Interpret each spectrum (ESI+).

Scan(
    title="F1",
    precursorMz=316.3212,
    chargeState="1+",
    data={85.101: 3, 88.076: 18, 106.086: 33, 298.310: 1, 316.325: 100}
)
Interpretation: No confident match or formula. Retention 590 s.

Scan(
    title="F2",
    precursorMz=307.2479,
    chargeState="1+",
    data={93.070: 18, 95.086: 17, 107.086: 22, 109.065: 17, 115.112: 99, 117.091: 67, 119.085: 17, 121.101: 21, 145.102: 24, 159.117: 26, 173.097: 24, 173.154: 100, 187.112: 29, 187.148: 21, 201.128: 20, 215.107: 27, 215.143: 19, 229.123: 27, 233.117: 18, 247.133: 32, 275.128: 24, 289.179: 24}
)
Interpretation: C16H35O5+; most likely C16H34O5 as [M+H]+. No structure assigned. Retention 547 s.
Annotated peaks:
m/z 173.154 C10H21O2+
m/z 159.117 C12H15+
m/z 145.102 C11H13+
m/z 121.101 C9H13+
m/z 119.085 C9H11+
m/z 117.091 C6H13O2+
m/z 115.112 C7H15O+
m/z 109.065 C7H9O+
m/z 107.086 C8H11+
m/z 95.086 C7H11+
m/z 93.070 C7H9+
Ranked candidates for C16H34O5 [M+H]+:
CCCCOCC(C)OCC(C)OCC(C)OCC(C)O 0.09
2-[2-[2-(2-butoxypropoxy)propoxy]propoxy]propan-1-ol, CCCCOC(C)COC(C)COC(C)COC(C)CO 0.04
not listed 0.87

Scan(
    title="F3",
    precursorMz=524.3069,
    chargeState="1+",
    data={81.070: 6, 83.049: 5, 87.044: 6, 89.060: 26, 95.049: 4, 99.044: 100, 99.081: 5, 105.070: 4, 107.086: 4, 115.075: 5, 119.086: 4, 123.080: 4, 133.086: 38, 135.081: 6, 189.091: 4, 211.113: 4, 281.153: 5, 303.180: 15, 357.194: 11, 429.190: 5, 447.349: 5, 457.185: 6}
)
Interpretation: C24H46NO11+; most likely C24H42O11 as [M+NH4]+. No structure assigned. Retention 497 s.
Annotated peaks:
m/z 303.180 C15H27O6+
m/z 281.153 C19H21O2+
m/z 211.113 C15H15O+
m/z 189.091 C12H13O2+
m/z 135.081 C9H11O+
m/z 133.086 C6H13O3+
m/z 119.086 C9H11+
m/z 115.075 C6H11O2+
m/z 105.070 C8H9+
m/z 99.081 C6H11O+
m/z 99.044 C5H7O2+
m/z 95.049 C6H7O+
m/z 89.060 C4H9O2+
m/z 87.044 C4H7O2+
m/z 83.049 C5H7O+
m/z 81.070 C6H9+

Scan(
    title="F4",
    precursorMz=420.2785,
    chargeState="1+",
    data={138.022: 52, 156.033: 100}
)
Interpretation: C21H42NO5S+; most likely C21H41NO5S as [M+H]+. No structure assigned. Class: Fatty Acyls. Retention 631 s.
Annotated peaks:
m/z 156.033 C3H10NO4S+
m/z 138.022 C3H8NO3S+
Ranked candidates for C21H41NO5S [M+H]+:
CCCCCCCCC=CCCCCCCCC(=O)NCC(O)CS(=O)(=O)O (in silico) 0.14
not listed 0.86

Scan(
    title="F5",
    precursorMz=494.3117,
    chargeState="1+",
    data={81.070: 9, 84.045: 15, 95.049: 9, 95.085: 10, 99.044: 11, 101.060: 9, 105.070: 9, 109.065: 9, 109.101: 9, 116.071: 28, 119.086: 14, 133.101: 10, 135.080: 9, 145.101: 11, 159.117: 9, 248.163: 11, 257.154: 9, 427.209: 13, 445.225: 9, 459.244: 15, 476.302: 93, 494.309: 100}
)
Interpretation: Ion formula C27H44NO7+; adduct and structure open. Retention 557 s.
Annotated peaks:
m/z 494.309 C27H44NO7+ precursor
m/z 476.302 C27H42NO6+
m/z 257.154 C17H21O2+
m/z 159.117 C12H15+
m/z 145.101 C11H13+
m/z 135.080 C9H11O+
m/z 133.101 C10H13+
m/z 119.086 C9H11+
m/z 116.071 C5H10NO2+
m/z 109.101 C8H13+
m/z 109.065 C7H9O+
m/z 105.070 C8H9+
m/z 101.060 C5H9O2+
m/z 99.044 C5H7O2+
m/z 95.085 C7H11+
m/z 95.049 C6H7O+
m/z 84.045 C4H6NO+
m/z 81.070 C6H9+

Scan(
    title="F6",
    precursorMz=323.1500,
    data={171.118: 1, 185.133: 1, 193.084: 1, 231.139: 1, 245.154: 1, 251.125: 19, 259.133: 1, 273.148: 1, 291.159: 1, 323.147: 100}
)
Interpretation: No annotation. Retention 562 s.

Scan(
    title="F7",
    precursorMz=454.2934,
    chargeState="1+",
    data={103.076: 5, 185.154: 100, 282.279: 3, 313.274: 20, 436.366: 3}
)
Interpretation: Ion formula C21H45NO7P+; adduct and structure open. Retention 611 s.
Annotated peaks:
m/z 313.274 C19H37O3+
m/z 185.154 C11H21O2+
m/z 103.076 C5H11O2+

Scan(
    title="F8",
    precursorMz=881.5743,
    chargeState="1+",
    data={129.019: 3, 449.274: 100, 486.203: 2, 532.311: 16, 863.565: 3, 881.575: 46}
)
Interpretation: Not annotated. Retention 631 s.

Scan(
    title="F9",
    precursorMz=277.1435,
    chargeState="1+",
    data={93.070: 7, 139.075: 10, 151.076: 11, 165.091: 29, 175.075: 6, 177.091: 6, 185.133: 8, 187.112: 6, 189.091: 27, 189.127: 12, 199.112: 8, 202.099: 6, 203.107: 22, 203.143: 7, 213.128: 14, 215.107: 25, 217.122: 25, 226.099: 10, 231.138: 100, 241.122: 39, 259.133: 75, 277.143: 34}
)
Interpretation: Ion formula C16H21O4+; adduct and structure open. Retention 543 s.
Annotated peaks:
m/z 277.143 C16H21O4+ precursor
m/z 259.133 C16H19O3+
m/z 241.122 C16H17O2+
m/z 231.138 C15H19O2+
m/z 217.122 C14H17O2+
m/z 215.107 C14H15O2+
m/z 213.128 C15H17O+
m/z 203.143 C14H19O+
m/z 203.107 C13H15O2+
m/z 199.112 C14H15O+
m/z 189.127 C13H17O+
m/z 189.091 C12H13O2+
m/z 187.112 C13H15O+
m/z 185.133 C14H17+
m/z 177.091 C11H13O2+
m/z 175.075 C11H11O2+
m/z 165.091 C10H13O2+
m/z 151.076 C9H11O2+
m/z 139.075 C8H11O2+
m/z 93.070 C7H9+

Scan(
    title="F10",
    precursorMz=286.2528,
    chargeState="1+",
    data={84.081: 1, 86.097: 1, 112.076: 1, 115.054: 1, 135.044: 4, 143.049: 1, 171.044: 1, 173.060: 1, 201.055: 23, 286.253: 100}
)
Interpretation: No confident match or formula. Retention 563 s.

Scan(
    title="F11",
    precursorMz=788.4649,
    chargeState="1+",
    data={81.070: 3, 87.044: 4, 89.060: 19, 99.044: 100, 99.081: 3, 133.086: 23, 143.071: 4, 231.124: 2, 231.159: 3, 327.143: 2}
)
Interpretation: C36H70NO17+; most likely C36H66O17 as [M+NH4]+. No structure assigned. Retention 512 s.
Annotated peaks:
m/z 143.071 C7H11O3+
m/z 133.086 C6H13O3+
m/z 99.044 C5H7O2+
m/z 89.060 C4H9O2+

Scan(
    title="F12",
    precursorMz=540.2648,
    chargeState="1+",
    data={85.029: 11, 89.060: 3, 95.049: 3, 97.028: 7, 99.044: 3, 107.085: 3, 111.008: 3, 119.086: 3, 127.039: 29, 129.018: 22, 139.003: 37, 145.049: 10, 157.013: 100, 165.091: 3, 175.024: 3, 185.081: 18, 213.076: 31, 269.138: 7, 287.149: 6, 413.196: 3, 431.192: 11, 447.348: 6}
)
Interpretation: C23H42NO13+; most likely C23H38O13 as [M+NH4]+. No structure assigned. Retention 544 s.
Annotated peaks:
m/z 431.192 C20H31O10+
m/z 287.149 C14H23O6+
m/z 269.138 C14H21O5+
m/z 213.076 C10H13O5+
m/z 185.081 C9H13O4+
m/z 157.013 C6H5O5+
m/z 145.049 C6H9O4+
m/z 129.018 C5H5O4+
m/z 127.039 C6H7O3+
m/z 97.028 C5H5O2+
m/z 85.029 C4H5O2+

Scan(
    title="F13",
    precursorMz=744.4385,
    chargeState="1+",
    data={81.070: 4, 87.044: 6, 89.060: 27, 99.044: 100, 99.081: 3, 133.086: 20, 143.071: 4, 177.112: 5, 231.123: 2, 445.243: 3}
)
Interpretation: C34H66NO16+; most likely C34H62O16 as [M+NH4]+. No structure assigned. Retention 506 s.
Annotated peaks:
m/z 177.112 C8H17O4+
m/z 143.071 C7H11O3+
m/z 133.086 C6H13O3+
m/z 99.044 C5H7O2+
m/z 89.060 C4H9O2+
m/z 87.044 C4H7O2+

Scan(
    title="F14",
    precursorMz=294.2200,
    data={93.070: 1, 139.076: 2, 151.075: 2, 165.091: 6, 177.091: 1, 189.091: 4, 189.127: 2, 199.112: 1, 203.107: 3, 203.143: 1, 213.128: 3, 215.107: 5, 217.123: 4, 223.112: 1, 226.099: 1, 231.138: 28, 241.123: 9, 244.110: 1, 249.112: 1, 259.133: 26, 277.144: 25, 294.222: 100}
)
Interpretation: Unknown. Retention 544 s.

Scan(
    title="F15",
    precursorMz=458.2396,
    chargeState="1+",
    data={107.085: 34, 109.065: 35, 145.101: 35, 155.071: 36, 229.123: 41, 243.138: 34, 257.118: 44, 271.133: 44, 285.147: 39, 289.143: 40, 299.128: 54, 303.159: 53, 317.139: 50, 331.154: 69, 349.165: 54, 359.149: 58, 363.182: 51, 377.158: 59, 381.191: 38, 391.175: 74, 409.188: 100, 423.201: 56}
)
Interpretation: C22H36NO9+; most likely C22H32O9 as [M+NH4]+. No structure assigned. Retention 532 s.
Annotated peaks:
m/z 423.201 C22H31O8+
m/z 409.188 C21H29O8+
m/z 391.175 C21H27O7+
m/z 381.191 C20H29O7+
m/z 359.149 C20H23O6+
m/z 349.165 C19H25O6+
m/z 331.154 C19H23O5+
m/z 243.138 C16H19O2+
m/z 229.123 C15H17O2+
m/z 155.071 C8H11O3+
m/z 145.101 C11H13+
m/z 109.065 C7H9O+
m/z 107.085 C8H11+

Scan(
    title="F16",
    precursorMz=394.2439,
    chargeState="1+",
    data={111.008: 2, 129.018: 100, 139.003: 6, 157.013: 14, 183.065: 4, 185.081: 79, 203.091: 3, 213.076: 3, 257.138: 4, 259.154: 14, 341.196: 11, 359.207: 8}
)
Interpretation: C18H36NO8+; most likely C18H32O8 as [M+NH4]+. No structure assigned. Class: Carboxylic acids and derivatives. Retention 563 s.
Annotated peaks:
m/z 359.207 C18H31O7+
m/z 341.196 C18H29O6+
m/z 259.154 C13H23O5+
m/z 185.081 C9H13O4+
m/z 183.065 C9H11O4+
m/z 157.013 C6H5O5+
m/z 129.018 C5H5O4+

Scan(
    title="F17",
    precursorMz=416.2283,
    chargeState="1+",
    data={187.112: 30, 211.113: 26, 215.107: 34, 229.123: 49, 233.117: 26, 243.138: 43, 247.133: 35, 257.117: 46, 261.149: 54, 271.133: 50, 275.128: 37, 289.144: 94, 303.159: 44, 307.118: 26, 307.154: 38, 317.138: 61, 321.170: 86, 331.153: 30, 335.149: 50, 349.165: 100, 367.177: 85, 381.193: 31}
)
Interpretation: C20H34NO8+; most likely C20H30O8 as [M+NH4]+. No structure assigned. Retention 499 s.
Annotated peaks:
m/z 367.177 C19H27O7+
m/z 349.165 C19H25O6+
m/z 335.149 C18H23O6+
m/z 331.153 C19H23O5+
m/z 321.170 C18H25O5+
m/z 317.138 C18H21O5+
m/z 307.154 C17H23O5+
m/z 303.159 C18H23O4+
m/z 289.144 C17H21O4+
m/z 271.133 C17H19O3+
m/z 215.107 C14H15O2+
m/z 211.113 C15H15O+
m/z 187.112 C13H15O+

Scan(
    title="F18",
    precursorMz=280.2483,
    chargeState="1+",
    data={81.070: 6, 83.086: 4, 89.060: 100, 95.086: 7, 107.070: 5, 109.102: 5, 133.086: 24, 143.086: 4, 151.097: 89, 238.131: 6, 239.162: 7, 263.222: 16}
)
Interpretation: C14H34NO4+; most likely C14H30O4 as [M+NH4]+. No structure assigned. Class: Organooxygen compounds. Retention 571 s.
Annotated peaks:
m/z 263.222 C14H31O4+
m/z 151.097 C6H15O4+
m/z 109.102 C8H13+
m/z 107.070 C4H11O3+
m/z 95.086 C7H11+
m/z 83.086 C6H11+
m/z 81.070 C6H9+
Ranked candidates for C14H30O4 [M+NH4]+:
2-[2-(2-octoxyethoxy)ethoxy]ethanol, CCCCCCCCOCCOCCOCCO 0.43
not listed 0.57

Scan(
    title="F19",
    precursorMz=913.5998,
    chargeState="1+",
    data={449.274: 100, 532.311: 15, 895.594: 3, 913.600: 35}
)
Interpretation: Unassigned. Retention 620 s.

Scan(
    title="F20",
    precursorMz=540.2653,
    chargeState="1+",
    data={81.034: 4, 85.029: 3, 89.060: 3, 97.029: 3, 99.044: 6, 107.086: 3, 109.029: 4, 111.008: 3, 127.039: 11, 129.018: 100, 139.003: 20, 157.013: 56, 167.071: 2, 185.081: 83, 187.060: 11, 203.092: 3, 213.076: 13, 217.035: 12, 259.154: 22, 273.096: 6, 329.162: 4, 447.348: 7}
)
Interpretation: C23H42NO13+; most likely C23H38O13 as [M+NH4]+. No structure assigned. Retention 520 s.
Annotated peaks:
m/z 259.154 C13H23O5+
m/z 217.035 C8H9O7+
m/z 213.076 C10H13O5+
m/z 187.060 C8H11O5+
m/z 185.081 C9H13O4+
m/z 157.013 C6H5O5+
m/z 129.018 C5H5O4+
m/z 127.039 C6H7O3+
m/z 109.029 C6H5O2+
m/z 99.044 C5H7O2+
m/z 81.034 C5H5O+

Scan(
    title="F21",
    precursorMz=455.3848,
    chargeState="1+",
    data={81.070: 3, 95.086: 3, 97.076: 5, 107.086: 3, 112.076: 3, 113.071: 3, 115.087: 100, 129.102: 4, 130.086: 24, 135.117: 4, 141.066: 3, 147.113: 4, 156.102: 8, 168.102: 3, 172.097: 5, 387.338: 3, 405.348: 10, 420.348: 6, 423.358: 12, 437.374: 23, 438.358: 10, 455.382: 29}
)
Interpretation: C26H51N2O4+; most likely C26H50N2O4 as [M+H]+. No structure assigned. Retention 615 s.
Annotated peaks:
m/z 455.382 C26H51N2O4+ precursor
m/z 438.358 C26H48NO4+
m/z 437.374 C26H49N2O3+
m/z 423.358 C25H47N2O3+
m/z 420.348 C26H46NO3+
m/z 405.348 C25H45N2O2+
m/z 172.097 C8H14NO3+
m/z 156.102 C8H14NO2+
m/z 147.113 C6H15N2O2+
m/z 135.117 C10H15+
m/z 130.086 C6H12NO2+
m/z 115.087 C5H11N2O+
m/z 97.076 C5H9N2+

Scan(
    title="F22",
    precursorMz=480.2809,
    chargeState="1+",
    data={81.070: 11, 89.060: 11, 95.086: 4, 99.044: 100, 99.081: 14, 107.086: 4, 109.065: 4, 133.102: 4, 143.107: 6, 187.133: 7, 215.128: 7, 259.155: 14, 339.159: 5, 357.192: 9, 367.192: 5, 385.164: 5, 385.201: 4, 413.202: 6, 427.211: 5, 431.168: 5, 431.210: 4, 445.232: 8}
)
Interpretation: C22H42NO10+; most likely C22H38O10 as [M+NH4]+. No structure assigned. Retention 492 s.
Annotated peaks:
m/z 259.155 C13H23O5+
m/z 215.128 C11H19O4+
m/z 187.133 C10H19O3+
m/z 143.107 C8H15O2+
m/z 133.102 C10H13+
m/z 109.065 C7H9O+
m/z 107.086 C8H11+
m/z 99.081 C6H11O+
m/z 99.044 C5H7O2+
m/z 95.086 C7H11+
m/z 89.060 C4H9O2+
m/z 81.070 C6H9+

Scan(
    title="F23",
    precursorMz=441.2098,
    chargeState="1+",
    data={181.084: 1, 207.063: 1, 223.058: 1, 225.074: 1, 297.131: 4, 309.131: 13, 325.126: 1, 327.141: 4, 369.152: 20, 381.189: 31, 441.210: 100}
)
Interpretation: C20H34NaO9+; most likely C20H34O9 as [M+Na]+. No structure assigned. Retention 598 s.
Annotated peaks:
m/z 441.210 C20H34NaO9+ precursor
m/z 381.189 C18H30NaO7+
m/z 369.152 C16H26NaO8+
m/z 327.141 C14H24NaO7+
m/z 309.131 C14H22NaO6+
m/z 297.131 C13H22NaO6+

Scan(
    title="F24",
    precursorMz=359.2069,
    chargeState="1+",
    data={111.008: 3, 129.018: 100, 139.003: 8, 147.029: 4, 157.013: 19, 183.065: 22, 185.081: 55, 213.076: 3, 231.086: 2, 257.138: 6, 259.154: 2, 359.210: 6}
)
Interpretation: Ion formula C18H31O7+; adduct and structure open. Retention 560 s.
Annotated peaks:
m/z 359.210 C18H31O7+ precursor
m/z 257.138 C13H21O5+
m/z 185.081 C9H13O4+
m/z 183.065 C9H11O4+
m/z 157.013 C6H5O5+
m/z 147.029 C5H7O5+
m/z 129.018 C5H5O4+

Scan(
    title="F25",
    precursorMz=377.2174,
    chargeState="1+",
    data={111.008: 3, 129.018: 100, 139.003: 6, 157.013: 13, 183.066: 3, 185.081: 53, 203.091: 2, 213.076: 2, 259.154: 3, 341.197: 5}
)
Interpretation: C18H33O8+; most likely C18H32O8 as [M+H]+. No structure assigned. Retention 564 s.
Annotated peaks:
m/z 341.197 C18H29O6+
m/z 185.081 C9H13O4+
m/z 157.013 C6H5O5+
m/z 129.018 C5H5O4+

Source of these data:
Source given for the study: environmental samples
Mass spectrometer: Q Exactive
Preparation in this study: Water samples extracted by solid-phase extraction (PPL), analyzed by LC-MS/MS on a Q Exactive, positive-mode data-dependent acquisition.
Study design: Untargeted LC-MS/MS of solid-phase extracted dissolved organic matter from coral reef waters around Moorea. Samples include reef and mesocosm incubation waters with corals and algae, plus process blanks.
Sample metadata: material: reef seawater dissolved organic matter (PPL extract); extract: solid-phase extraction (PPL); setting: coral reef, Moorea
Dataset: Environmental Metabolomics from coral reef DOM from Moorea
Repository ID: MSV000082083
